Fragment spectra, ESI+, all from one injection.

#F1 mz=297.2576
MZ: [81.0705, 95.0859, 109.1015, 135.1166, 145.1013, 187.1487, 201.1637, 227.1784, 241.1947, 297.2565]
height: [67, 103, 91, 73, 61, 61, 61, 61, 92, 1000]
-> The ion is C22H33+. (p = 0.94). RT 346 s.

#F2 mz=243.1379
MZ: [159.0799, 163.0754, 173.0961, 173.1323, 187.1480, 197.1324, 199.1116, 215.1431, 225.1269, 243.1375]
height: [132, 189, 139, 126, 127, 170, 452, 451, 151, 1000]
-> Main product ions: 215.1431 C15H19O+, 199.1116 C14H15O+. The ion is C16H19O2+. (p = 1.00). RT 351 s.

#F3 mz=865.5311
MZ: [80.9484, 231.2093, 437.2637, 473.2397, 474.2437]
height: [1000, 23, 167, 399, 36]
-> No annotation. RT 346 s.

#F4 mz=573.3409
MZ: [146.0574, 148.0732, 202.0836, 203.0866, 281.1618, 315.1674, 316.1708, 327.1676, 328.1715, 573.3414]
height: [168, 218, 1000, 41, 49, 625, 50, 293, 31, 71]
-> No annotation. RT 347 s.

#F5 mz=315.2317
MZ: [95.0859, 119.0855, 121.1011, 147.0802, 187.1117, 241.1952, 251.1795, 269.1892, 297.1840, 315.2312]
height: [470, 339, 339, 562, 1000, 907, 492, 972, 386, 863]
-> Fragments: 241.1952 C18H25+, 187.1117 C13H15O+, 147.0802 C10H11O+. The ion is C21H31O2+. (p = 0.99). RT 347 s.

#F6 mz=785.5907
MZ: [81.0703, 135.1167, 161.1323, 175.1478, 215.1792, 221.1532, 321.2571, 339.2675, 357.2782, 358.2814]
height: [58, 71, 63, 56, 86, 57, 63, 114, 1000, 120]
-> The ion is C48H81O8+. Class: Steroids and steroid derivatives. (p = 1.00). RT 345 s.
Structure candidates for C24H40O4 [2M+H]+, most likely first: Deoxycholic acid, CC(CCC(=O)O)C1CCC2C3CCC4CC(O)CCC4(C)C3CC(O)C12C, p=30%; ChenoDeoxyCholic acid, CC(CCC(=O)O)C1CCC2C3C(O)CC4CC(O)CCC4(C)C3CCC12C, p=13%; Hyodeoxycholic acid, CC(CCC(=O)O)C1CCC2C3CC(O)C4CC(O)CCC4(C)C3CCC12C, p=5%; CC(CCC(=O)O)C1CCC2C3CCC4CC(O)CCC4(C)C3C(O)CC12C, p=4%; 1beta,3alpha-Dihydroxy-5beta-cholan-24-oic Acid, CC(CCC(=O)O)C1CCC2C3CCC4CC(O)CC(O)C4(C)C3CCC12C, p=3%; none of these, p=45%

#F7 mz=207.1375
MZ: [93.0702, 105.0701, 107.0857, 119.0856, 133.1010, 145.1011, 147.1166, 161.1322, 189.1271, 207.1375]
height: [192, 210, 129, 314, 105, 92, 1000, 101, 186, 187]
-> Peaks explained: 147.1166 C11H15+, 119.0856 C9H11+, 105.0701 C8H9+. The ion is C13H19O2+. (p = 1.00). RT 345 s.

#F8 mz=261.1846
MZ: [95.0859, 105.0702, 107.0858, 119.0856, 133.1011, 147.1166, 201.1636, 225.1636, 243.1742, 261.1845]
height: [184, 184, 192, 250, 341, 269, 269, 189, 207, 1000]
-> Fragments: 243.1742 C17H23O+, 201.1636 C15H21+, 147.1166 C11H15+, 133.1011 C10H13+, 119.0856 C9H11+, 107.0858 C8H11+. The ion is C17H25O2+. (p = 1.00). RT 344 s.

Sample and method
Organism or sample type: Rattus norvegicus
Instrument: Q Exactive
Extract: methanol-water methanol-water (1:1)
Time: time point 2
Treatment: control diet
Latitude and longitude as deposited: 42.06 N, 87.67 W
Material: feces
Strain: Sprague Dawley
Method: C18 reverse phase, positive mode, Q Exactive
Study: ONR Primary - Stool and Plasma
Accession: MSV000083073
